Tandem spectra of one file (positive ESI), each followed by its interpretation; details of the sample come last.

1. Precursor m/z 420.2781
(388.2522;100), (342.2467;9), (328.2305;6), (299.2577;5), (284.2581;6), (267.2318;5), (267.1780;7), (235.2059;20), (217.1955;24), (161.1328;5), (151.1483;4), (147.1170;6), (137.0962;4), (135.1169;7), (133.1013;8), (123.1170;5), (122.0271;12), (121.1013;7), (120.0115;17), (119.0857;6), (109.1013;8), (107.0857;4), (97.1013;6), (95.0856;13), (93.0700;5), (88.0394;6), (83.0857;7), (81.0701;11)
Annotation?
C21H42NO5S+; most likely C21H41NO5S as [M+H]+. No structure assigned. Likely class: Carboxylic acids and derivatives. (p = 0.99). RT 9.4 min.
Peak formulas, by exact mass: 81.0701 C6H9+ | 83.0857 C6H11+ | 88.0394 C3H6NO2+ | 93.0700 C7H9+ | 95.0856 C7H11+ | 97.1013 C7H13+ | 107.0857 C8H11+ | 109.1013 C8H13+ | 119.0857 C9H11+ | 120.0115 C3H6NO2S+ | 121.1013 C9H13+ | 122.0271 C3H8NO2S+ | 123.1170 C9H15+ | 133.1013 C10H13+ | 135.1169 C10H15+ | 147.1170 C11H15+ | 161.1328 C12H17+ | 217.1955 C16H25+ | 235.2059 C16H27O+ | 267.2318 C17H31O2+ | 284.2581 C17H34NO2+ | 299.2577 C18H35O3+ | 328.2305 C18H34NO2S+ | 342.2467 C19H36NO2S+ | 388.2522 C20H38NO4S+

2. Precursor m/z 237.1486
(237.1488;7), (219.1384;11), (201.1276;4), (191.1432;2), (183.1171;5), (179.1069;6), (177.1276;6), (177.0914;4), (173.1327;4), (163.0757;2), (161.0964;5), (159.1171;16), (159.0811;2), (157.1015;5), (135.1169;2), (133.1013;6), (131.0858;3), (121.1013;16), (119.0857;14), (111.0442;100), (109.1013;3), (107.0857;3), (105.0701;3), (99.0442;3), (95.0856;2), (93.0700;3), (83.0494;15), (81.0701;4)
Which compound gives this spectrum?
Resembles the [M+H]+ spectrum of 7-methylidene-10-oxo-4-propan-2-ylundec-5-enoic acid (C=C(C=CC(CCC(=O)O)C(C)C)CCC(C)=O, m/z 253.1798); the precursor differs by -CH4. 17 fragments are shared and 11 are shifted. Ion C14H21O3+, neutral C14H20O3. Treat the relationship as a lead only. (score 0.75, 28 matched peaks). RT 8.6 min.
Peak formulas, by exact mass: 81.0701 C6H9+ | 93.0700 C7H9+ | 95.0856 C7H11+ | 99.0442 C5H7O2+ | 105.0701 C8H9+ | 107.0857 C8H11+ | 109.1013 C8H13+ | 111.0442 C6H7O2+ | 119.0857 C9H11+ | 121.1013 C9H13+ | 131.0858 C10H11+ | 133.1013 C10H13+ | 135.1169 C10H15+ | 157.1015 C12H13+ | 159.0811 C11H11O+ | 159.1171 C12H15+ | 161.0964 C11H13O+ | 163.0757 C10H11O2+ | 173.1327 C13H17+ | 177.1276 C12H17O+ | 179.1069 C11H15O2+ | 183.1171 C14H15+ | 201.1276 C14H17O+ | 219.1384 C14H19O2+ | 237.1488 precursor

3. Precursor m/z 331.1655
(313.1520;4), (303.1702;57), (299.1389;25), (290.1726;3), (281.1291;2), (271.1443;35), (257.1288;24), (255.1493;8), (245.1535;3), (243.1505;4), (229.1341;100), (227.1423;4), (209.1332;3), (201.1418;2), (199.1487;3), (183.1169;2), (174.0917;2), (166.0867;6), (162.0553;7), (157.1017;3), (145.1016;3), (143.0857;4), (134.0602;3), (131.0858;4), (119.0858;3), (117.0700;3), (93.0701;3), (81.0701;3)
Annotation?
C18H23N2O4+; most likely C18H22N2O4 as [M+H]+. No structure assigned. (p = 0.85). RT 8.7 min.
Peak formulas, by exact mass: 162.0553 C9H8NO2+ | 166.0867 C9H12NO2+ | 229.1341 C14H17N2O+ | 255.1493 C16H19N2O+ | 257.1288 C15H17N2O2+ | 271.1443 C16H19N2O2+ | 299.1389 C17H19N2O3+ | 303.1702 C17H23N2O3+
Structure candidates for C18H22N2O4 [M+H]+, most likely first: CCC1=C(C)C(=O)NC1=Cc1[nH]c(C=O)c(CCC(=O)OC)c1C 0.30 | CCC1=C(C)C(=Cc2[nH]c(C=O)c(CCC(=O)OC)c2C)NC1=O 0.05 | something else 0.65

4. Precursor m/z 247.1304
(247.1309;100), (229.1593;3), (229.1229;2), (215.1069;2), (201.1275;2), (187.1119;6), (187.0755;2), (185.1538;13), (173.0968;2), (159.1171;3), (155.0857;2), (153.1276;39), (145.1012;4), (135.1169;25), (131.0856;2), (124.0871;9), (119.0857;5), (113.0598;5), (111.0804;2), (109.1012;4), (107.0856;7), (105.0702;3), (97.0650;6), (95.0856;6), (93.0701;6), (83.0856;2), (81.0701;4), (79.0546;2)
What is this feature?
C13H20NaO3+; most likely C13H20O3 as [M+Na]+. No structure assigned. Another ion of the same compound would help confirm this. (p = 0.93). RT 9.0 min.
Peak formulas, by exact mass: 79.0546 C6H7+ | 81.0701 C6H9+ | 83.0856 C6H11+ | 93.0701 C7H9+ | 95.0856 C7H11+ | 97.0650 C6H9O+ | 105.0702 C8H9+ | 107.0856 C8H11+ | 109.1012 C8H13+ | 111.0804 C7H11O+ | 113.0598 C6H9O2+ | 119.0857 C9H11+ | 131.0856 C10H11+ | 135.1169 C10H15+ | 145.1012 C11H13+ | 153.1276 C10H17O+ | 155.0857 C12H11+ | 159.1171 C12H15+ | 173.0968 C12H13O+ | 187.1119 C13H15O+ | 247.1309 precursor

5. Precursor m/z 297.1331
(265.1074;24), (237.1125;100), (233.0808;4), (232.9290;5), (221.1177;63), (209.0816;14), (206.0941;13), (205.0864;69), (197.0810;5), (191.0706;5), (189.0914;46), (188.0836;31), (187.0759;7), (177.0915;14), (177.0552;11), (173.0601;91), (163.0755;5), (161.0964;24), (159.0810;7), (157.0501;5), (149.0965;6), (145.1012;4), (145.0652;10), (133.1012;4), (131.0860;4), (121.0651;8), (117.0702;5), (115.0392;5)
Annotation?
C15H21O6+; most likely C15H20O6 as [M+H]+. No structure assigned. (p = 0.90). RT 8.7 min.
Peak formulas, by exact mass: 115.0392 C5H7O3+ | 117.0702 C9H9+ | 121.0651 C8H9O+ | 131.0860 C10H11+ | 133.1012 C10H13+ | 145.0652 C10H9O+ | 145.1012 C11H13+ | 149.0965 C10H13O+ | 157.0501 C7H9O4+ | 159.0810 C11H11O+ | 161.0964 C11H13O+ | 163.0755 C10H11O2+ | 177.0552 C10H9O3+ | 177.0915 C11H13O2+ | 187.0759 C12H11O2+ | 188.0836 C12H12O2+• | 189.0914 C12H13O2+ | 191.0706 C11H11O3+ | 197.0810 C10H13O4+ | 205.0864 C12H13O3+ | 206.0941 C12H14O3+• | 209.0816 C11H13O4+ | 221.1177 C13H17O3+ | 233.0808 C13H13O4+ | 237.1125 C13H17O4+ | 265.1074 C14H17O5+

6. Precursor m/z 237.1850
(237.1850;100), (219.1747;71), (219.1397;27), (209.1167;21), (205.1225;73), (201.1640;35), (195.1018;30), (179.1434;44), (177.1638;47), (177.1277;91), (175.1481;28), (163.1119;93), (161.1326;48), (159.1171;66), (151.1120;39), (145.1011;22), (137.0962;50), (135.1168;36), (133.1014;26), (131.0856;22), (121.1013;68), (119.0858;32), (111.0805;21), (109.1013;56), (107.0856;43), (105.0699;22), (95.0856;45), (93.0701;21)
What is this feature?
Ion formula C15H25O2+; adduct and structure open. (p = 1.00). RT 9.3 min.
Peak formulas, by exact mass: 93.0701 C7H9+ | 95.0856 C7H11+ | 105.0699 C8H9+ | 107.0856 C8H11+ | 109.1013 C8H13+ | 111.0805 C7H11O+ | 119.0858 C9H11+ | 121.1013 C9H13+ | 133.1014 C10H13+ | 135.1168 C10H15+ | 137.0962 C9H13O+ | 151.1120 C10H15O+ | 159.1171 C12H15+ | 161.1326 C12H17+ | 163.1119 C11H15O+ | 175.1481 C13H19+ | 177.1277 C12H17O+ | 177.1638 C13H21+ | 179.1434 C12H19O+ | 201.1640 C15H21+ | 219.1747 C15H23O+ | 237.1850 precursor

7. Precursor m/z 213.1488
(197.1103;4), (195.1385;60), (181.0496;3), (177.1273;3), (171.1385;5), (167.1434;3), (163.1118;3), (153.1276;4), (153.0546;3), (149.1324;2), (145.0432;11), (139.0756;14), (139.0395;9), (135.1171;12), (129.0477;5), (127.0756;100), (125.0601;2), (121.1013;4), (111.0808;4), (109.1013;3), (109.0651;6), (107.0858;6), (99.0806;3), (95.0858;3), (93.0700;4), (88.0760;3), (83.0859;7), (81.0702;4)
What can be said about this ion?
Ion formula C12H21O3+; adduct and structure open. (p = 1.00). RT 8.7 min.
Peak formulas, by exact mass: 81.0702 C6H9+ | 83.0859 C6H11+ | 107.0858 C8H11+ | 109.0651 C7H9O+ | 111.0808 C7H11O+ | 127.0756 C7H11O2+ | 135.1171 C10H15+ | 139.0756 C8H11O2+ | 171.1385 C10H19O2+ | 195.1385 C12H19O2+

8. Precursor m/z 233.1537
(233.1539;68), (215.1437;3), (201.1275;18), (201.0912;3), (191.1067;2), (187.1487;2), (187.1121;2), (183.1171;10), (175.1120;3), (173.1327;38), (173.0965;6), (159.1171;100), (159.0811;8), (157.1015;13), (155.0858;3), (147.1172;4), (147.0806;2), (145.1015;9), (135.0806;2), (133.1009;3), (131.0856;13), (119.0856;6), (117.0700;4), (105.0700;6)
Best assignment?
Ion formula C15H21O2+; adduct and structure open. (p = 1.00). RT 8.6 min.
Peak formulas, by exact mass: 105.0700 C8H9+ | 119.0856 C9H11+ | 131.0856 C10H11+ | 145.1015 C11H13+ | 157.1015 C12H13+ | 159.0811 C11H11O+ | 159.1171 C12H15+ | 173.0965 C12H13O+ | 173.1327 C13H17+ | 183.1171 C14H15+ | 201.1275 C14H17O+ | 233.1539 precursor

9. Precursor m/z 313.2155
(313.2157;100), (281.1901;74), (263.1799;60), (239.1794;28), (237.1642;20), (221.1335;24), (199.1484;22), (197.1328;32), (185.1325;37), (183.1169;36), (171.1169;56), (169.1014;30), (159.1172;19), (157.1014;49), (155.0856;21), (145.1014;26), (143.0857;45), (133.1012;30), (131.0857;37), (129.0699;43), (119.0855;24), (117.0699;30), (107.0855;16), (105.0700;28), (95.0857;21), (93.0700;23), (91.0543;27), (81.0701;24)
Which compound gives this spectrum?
Ion formula C21H29O2+; adduct and structure open. (p = 1.00). RT 9.1 min.
Peak formulas, by exact mass: 81.0701 C6H9+ | 91.0543 C7H7+ | 93.0700 C7H9+ | 95.0857 C7H11+ | 105.0700 C8H9+ | 107.0855 C8H11+ | 117.0699 C9H9+ | 119.0855 C9H11+ | 129.0699 C10H9+ | 131.0857 C10H11+ | 133.1012 C10H13+ | 143.0857 C11H11+ | 145.1014 C11H13+ | 155.0856 C12H11+ | 157.1014 C12H13+ | 159.1172 C12H15+ | 169.1014 C13H13+ | 171.1169 C13H15+ | 183.1169 C14H15+ | 185.1325 C14H17+ | 197.1328 C15H17+ | 199.1484 C15H19+ | 237.1642 C18H21+ | 239.1794 C18H23+ | 263.1799 C20H23+ | 281.1901 C20H25O+ | 313.2157 precursor

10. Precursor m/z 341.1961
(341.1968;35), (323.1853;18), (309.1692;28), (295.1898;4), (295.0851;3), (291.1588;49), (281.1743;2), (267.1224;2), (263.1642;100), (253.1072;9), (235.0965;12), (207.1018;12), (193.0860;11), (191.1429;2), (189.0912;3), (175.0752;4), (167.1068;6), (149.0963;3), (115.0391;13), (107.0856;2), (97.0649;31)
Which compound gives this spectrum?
Ion formula C18H29O6+; adduct and structure open. (p = 0.99). RT 9.1 min.
Peak formulas, by exact mass: 97.0649 C6H9O+ | 115.0391 C5H7O3+ | 167.1068 C10H15O2+ | 175.0752 C11H11O2+ | 193.0860 C11H13O3+ | 207.1018 C12H15O3+ | 253.1072 C13H17O5+ | 263.1642 C16H23O3+ | 291.1588 C17H23O4+ | 295.1898 C17H27O4+ | 309.1692 C17H25O5+ | 323.1853 C18H27O5+ | 341.1968 precursor

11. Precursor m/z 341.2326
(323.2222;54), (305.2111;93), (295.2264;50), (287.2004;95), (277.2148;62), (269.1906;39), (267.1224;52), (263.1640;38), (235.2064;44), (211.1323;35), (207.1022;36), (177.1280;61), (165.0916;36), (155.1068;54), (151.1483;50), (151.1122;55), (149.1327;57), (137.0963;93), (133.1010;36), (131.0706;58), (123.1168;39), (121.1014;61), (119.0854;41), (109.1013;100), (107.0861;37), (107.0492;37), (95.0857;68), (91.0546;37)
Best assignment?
Ion formula C19H33O5+; adduct and structure open. (p = 0.92). RT 9.3 min.
Peak formulas, by exact mass: 91.0546 C7H7+ | 95.0857 C7H11+ | 107.0492 C7H7O+ | 107.0861 C8H11+ | 109.1013 C8H13+ | 119.0854 C9H11+ | 121.1014 C9H13+ | 123.1168 C9H15+ | 131.0706 C6H11O3+ | 133.1010 C10H13+ | 137.0963 C9H13O+ | 149.1327 C11H17+ | 151.1122 C10H15O+ | 151.1483 C11H19+ | 155.1068 C9H15O2+ | 165.0916 C10H13O2+ | 177.1280 C12H17O+ | 211.1323 C12H19O3+ | 235.2064 C16H27O+ | 263.1640 C16H23O3+ | 269.1906 C19H25O+ | 287.2004 C19H27O2+ | 295.2264 C18H31O3+ | 305.2111 C19H29O3+ | 323.2222 C19H31O4+

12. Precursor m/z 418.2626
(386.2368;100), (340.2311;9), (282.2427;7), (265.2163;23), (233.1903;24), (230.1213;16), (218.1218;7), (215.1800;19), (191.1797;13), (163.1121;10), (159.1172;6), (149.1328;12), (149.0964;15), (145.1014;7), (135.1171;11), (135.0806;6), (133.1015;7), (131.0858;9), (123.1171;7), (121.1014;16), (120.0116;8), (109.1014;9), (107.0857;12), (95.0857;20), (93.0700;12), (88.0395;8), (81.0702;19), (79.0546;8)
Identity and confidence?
C21H40NO5S+; most likely C21H39NO5S as [M+H]+. No structure assigned. (p = 0.97). RT 9.0 min.
Peak formulas, by exact mass: 79.0546 C6H7+ | 81.0702 C6H9+ | 88.0395 C3H6NO2+ | 93.0700 C7H9+ | 95.0857 C7H11+ | 107.0857 C8H11+ | 109.1014 C8H13+ | 120.0116 C3H6NO2S+ | 121.1014 C9H13+ | 123.1171 C9H15+ | 131.0858 C10H11+ | 133.1015 C10H13+ | 135.0806 C9H11O+ | 135.1171 C10H15+ | 145.1014 C11H13+ | 149.0964 C10H13O+ | 149.1328 C11H17+ | 159.1172 C12H15+ | 163.1121 C11H15O+ | 191.1797 C14H23+ | 215.1800 C16H23+ | 218.1218 C10H20NO2S+ | 230.1213 C11H20NO2S+ | 233.1903 C16H25O+ | 265.2163 C17H29O2+ | 282.2427 C17H32NO2+ | 340.2311 C19H34NO2S+ | 386.2368 C20H36NO4S+

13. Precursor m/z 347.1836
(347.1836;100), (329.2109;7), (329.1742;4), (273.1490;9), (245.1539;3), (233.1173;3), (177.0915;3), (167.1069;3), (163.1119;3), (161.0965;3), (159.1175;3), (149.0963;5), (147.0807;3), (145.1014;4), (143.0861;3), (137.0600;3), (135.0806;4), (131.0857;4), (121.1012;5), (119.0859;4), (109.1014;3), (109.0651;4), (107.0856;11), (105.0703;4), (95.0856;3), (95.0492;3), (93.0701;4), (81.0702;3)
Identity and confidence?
Ion formula C18H28NaO5+; adduct and structure open. Another ion of the same compound would help confirm this. (p = 0.90). RT 8.9 min.
Peak formulas, by exact mass: 81.0702 C6H9+ | 93.0701 C7H9+ | 95.0492 C6H7O+ | 95.0856 C7H11+ | 105.0703 C8H9+ | 107.0856 C8H11+ | 109.0651 C7H9O+ | 109.1014 C8H13+ | 119.0859 C9H11+ | 121.1012 C9H13+ | 131.0857 C10H11+ | 135.0806 C9H11O+ | 137.0600 C8H9O2+ | 143.0861 C11H11+ | 145.1014 C11H13+ | 147.0807 C10H11O+ | 149.0963 C10H13O+ | 159.1175 C12H15+ | 161.0965 C11H13O+ | 163.1119 C11H15O+ | 167.1069 C10H15O2+ | 177.0915 C11H13O2+ | 233.1173 C14H17O3+ | 245.1539 C16H21O2+ | 273.1490 C17H21O3+ | 329.1742 C18H26NaO4+ | 347.1836 precursor

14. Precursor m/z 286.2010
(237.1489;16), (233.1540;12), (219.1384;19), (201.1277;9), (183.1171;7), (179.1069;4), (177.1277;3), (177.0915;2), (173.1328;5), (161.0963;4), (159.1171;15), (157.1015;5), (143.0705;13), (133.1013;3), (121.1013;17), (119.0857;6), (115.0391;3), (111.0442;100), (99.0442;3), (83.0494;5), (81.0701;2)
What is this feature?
Ion formula C15H28NO4+; adduct and structure open. (p = 1.00). RT 8.6 min.
Peak formulas, by exact mass: 83.0494 C5H7O+ | 111.0442 C6H7O2+ | 119.0857 C9H11+ | 121.1013 C9H13+ | 143.0705 C7H11O3+ | 157.1015 C12H13+ | 159.1171 C12H15+ | 173.1328 C13H17+ | 183.1171 C14H15+ | 201.1277 C14H17O+ | 219.1384 C14H19O2+ | 233.1540 C15H21O2+ | 237.1489 C14H21O3+

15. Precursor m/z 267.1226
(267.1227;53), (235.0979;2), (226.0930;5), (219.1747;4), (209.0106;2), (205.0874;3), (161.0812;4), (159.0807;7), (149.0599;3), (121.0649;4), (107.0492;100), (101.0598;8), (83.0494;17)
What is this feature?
Ion formula C14H19O5+; adduct and structure open. (p = 0.99). RT 9.3 min.
Peak formulas, by exact mass: 83.0494 C5H7O+ | 101.0598 C5H9O2+ | 107.0492 C7H7O+ | 159.0807 C11H11O+ | 161.0812 C7H13O4+ | 267.1227 precursor

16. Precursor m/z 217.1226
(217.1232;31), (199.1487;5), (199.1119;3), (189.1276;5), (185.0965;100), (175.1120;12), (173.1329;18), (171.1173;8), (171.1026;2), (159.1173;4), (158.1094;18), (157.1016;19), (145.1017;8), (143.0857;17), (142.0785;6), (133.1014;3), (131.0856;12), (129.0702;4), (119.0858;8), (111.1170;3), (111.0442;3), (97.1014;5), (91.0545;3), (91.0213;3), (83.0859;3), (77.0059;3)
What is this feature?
Ion formula C14H17O2+; adduct and structure open. (p = 1.00). RT 9.0 min.
Peak formulas, by exact mass: 97.1014 C7H13+ | 119.0858 C9H11+ | 129.0702 C10H9+ | 131.0856 C10H11+ | 143.0857 C11H11+ | 145.1017 C11H13+ | 157.1016 C12H13+ | 158.1094 C12H14+• | 159.1173 C12H15+ | 171.1173 C13H15+ | 173.1329 C13H17+ | 175.1120 C12H15O+ | 185.0965 C13H13O+ | 189.1276 C13H17O+ | 217.1232 precursor

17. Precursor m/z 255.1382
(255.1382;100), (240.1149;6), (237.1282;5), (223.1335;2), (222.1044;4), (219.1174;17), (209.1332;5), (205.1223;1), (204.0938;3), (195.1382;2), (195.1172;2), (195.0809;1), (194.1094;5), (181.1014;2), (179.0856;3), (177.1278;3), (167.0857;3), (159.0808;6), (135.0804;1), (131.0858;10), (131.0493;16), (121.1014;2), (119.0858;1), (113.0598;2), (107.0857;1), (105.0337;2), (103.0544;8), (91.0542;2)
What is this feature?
Ion formula C17H19O2+; adduct and structure open. (p = 1.00). RT 8.8 min.
Peak formulas, by exact mass: 91.0542 C7H7+ | 103.0544 C8H7+ | 105.0337 C7H5O+ | 107.0857 C8H11+ | 113.0598 C6H9O2+ | 119.0858 C9H11+ | 121.1014 C9H13+ | 131.0493 C9H7O+ | 131.0858 C10H11+ | 135.0804 C9H11O+ | 159.0808 C11H11O+ | 167.0857 C13H11+ | 179.0856 C14H11+ | 181.1014 C14H13+ | 194.1094 C15H14+• | 195.0809 C14H11O+ | 195.1172 C15H15+ | 204.0938 C16H12+• | 205.1223 C13H17O2+ | 209.1332 C16H17+ | 219.1174 C17H15+ | 222.1044 C16H14O+• | 237.1282 C17H17O+ | 240.1149 C16H16O2+• | 255.1382 precursor

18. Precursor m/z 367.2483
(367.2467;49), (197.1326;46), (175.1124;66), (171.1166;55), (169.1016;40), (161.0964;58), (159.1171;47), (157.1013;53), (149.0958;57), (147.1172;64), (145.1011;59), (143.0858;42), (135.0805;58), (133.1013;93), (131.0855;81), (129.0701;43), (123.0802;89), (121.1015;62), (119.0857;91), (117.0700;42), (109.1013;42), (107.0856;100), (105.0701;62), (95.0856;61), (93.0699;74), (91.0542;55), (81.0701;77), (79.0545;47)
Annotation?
C21H35O5+; most likely C21H34O5 as [M+H]+. No structure assigned. (p = 0.79). RT 9.3 min.
Peak formulas, by exact mass: 79.0545 C6H7+ | 81.0701 C6H9+ | 91.0542 C7H7+ | 93.0699 C7H9+ | 95.0856 C7H11+ | 105.0701 C8H9+ | 107.0856 C8H11+ | 109.1013 C8H13+ | 117.0700 C9H9+ | 119.0857 C9H11+ | 121.1015 C9H13+ | 123.0802 C8H11O+ | 129.0701 C10H9+ | 131.0855 C10H11+ | 133.1013 C10H13+ | 135.0805 C9H11O+ | 143.0858 C11H11+ | 145.1011 C11H13+ | 147.1172 C11H15+ | 149.0958 C10H13O+ | 157.1013 C12H13+ | 159.1171 C12H15+ | 161.0964 C11H13O+ | 169.1016 C13H13+ | 171.1166 C13H15+ | 175.1124 C12H15O+ | 197.1326 C15H17+ | 367.2467 precursor

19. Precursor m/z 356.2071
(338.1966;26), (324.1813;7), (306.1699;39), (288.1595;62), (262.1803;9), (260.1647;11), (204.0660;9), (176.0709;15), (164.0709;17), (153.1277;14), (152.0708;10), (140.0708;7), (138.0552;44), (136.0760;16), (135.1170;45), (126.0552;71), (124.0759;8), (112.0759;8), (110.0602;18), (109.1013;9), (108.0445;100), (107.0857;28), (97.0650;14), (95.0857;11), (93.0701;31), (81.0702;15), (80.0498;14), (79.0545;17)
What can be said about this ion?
Ion formula C18H30NO6+; adduct and structure open. (p = 1.00). RT 8.9 min.
Peak formulas, by exact mass: 79.0545 C6H7+ | 80.0498 C5H6N+ | 81.0702 C6H9+ | 93.0701 C7H9+ | 95.0857 C7H11+ | 97.0650 C6H9O+ | 107.0857 C8H11+ | 108.0445 C6H6NO+ | 109.1013 C8H13+ | 110.0602 C6H8NO+ | 112.0759 C6H10NO+ | 124.0759 C7H10NO+ | 126.0552 C6H8NO2+ | 135.1170 C10H15+ | 136.0760 C8H10NO+ | 138.0552 C7H8NO2+ | 140.0708 C7H10NO2+ | 152.0708 C8H10NO2+ | 153.1277 C10H17O+ | 164.0709 C9H10NO2+ | 176.0709 C10H10NO2+ | 260.1647 C16H22NO2+ | 262.1803 C16H24NO2+ | 288.1595 C17H22NO3+ | 306.1699 C17H24NO4+ | 324.1813 C17H26NO5+ | 338.1966 C18H28NO5+

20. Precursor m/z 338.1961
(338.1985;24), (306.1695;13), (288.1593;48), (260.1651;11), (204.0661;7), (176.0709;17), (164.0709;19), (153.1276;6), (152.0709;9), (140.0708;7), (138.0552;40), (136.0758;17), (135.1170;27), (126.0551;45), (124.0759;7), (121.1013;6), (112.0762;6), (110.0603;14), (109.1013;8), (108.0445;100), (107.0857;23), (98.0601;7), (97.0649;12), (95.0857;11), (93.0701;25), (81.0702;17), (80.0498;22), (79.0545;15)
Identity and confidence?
Ion formula C18H28NO5+; adduct and structure open. (p = 1.00). RT 8.9 min.
Peak formulas, by exact mass: 79.0545 C6H7+ | 80.0498 C5H6N+ | 81.0702 C6H9+ | 93.0701 C7H9+ | 95.0857 C7H11+ | 97.0649 C6H9O+ | 98.0601 C5H8NO+ | 107.0857 C8H11+ | 108.0445 C6H6NO+ | 109.1013 C8H13+ | 110.0603 C6H8NO+ | 112.0762 C6H10NO+ | 121.1013 C9H13+ | 124.0759 C7H10NO+ | 126.0551 C6H8NO2+ | 135.1170 C10H15+ | 136.0758 C8H10NO+ | 138.0552 C7H8NO2+ | 140.0708 C7H10NO2+ | 152.0709 C8H10NO2+ | 153.1276 C10H17O+ | 164.0709 C9H10NO2+ | 176.0709 C10H10NO2+ | 260.1651 C16H22NO2+ | 288.1593 C17H22NO3+ | 306.1695 C17H24NO4+ | 338.1985 precursor

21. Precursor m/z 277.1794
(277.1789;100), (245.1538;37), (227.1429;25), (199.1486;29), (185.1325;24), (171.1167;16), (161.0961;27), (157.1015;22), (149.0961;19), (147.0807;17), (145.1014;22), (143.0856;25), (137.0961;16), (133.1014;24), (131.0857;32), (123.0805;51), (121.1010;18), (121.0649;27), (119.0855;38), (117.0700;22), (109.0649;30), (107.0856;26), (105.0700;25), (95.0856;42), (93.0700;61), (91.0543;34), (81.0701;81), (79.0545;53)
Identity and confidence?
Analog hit: 8-[3-oxo-2-[(E)-pent-2-enyl]cyclopenten-1-yl]octanoic acid | CCC=CCC1=C(CCCCCCCC(=O)O)CCC1=O | [M+H]+ | delta -16.0313 | -CH4. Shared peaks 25, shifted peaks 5. That gives C17H24O3 ([M+H]+). The link is tentative. RT 9.1 min.
Peak formulas, by exact mass: 79.0545 C6H7+ | 81.0701 C6H9+ | 91.0543 C7H7+ | 93.0700 C7H9+ | 95.0856 C7H11+ | 105.0700 C8H9+ | 107.0856 C8H11+ | 109.0649 C7H9O+ | 117.0700 C9H9+ | 119.0855 C9H11+ | 121.0649 C8H9O+ | 121.1010 C9H13+ | 123.0805 C8H11O+ | 131.0857 C10H11+ | 133.1014 C10H13+ | 137.0961 C9H13O+ | 143.0856 C11H11+ | 145.1014 C11H13+ | 147.0807 C10H11O+ | 149.0961 C10H13O+ | 157.1015 C12H13+ | 161.0961 C11H13O+ | 277.1789 precursor

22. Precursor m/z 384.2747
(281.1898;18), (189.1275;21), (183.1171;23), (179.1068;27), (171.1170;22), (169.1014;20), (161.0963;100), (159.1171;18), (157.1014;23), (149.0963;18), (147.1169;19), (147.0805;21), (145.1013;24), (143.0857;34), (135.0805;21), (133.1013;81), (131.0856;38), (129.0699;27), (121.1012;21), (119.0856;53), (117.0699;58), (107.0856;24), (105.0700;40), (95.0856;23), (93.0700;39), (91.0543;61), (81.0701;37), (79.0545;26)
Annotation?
C21H38NO5+; most likely C21H34O5 as [M+NH4]+. No structure assigned. (p = 0.96). RT 9.1 min.
Peak formulas, by exact mass: 79.0545 C6H7+ | 81.0701 C6H9+ | 91.0543 C7H7+ | 93.0700 C7H9+ | 95.0856 C7H11+ | 105.0700 C8H9+ | 107.0856 C8H11+ | 117.0699 C9H9+ | 119.0856 C9H11+ | 121.1012 C9H13+ | 129.0699 C10H9+ | 131.0856 C10H11+ | 133.1013 C10H13+ | 135.0805 C9H11O+ | 143.0857 C11H11+ | 145.1013 C11H13+ | 147.0805 C10H11O+ | 147.1169 C11H15+ | 149.0963 C10H13O+ | 157.1014 C12H13+ | 159.1171 C12H15+ | 161.0963 C11H13O+ | 169.1014 C13H13+ | 171.1170 C13H15+ | 179.1068 C11H15O2+ | 183.1171 C14H15+ | 189.1275 C13H17O+ | 281.1898 C20H25O+

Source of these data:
Sample origin: Pseudo-nitzschia delicatissima
Mass spectrometer: Q-Exactive
Material: culture dissolved organic matter
Extract: filtered (DOM)
Data set: Pseudonitzschia Metabolomes
Tags: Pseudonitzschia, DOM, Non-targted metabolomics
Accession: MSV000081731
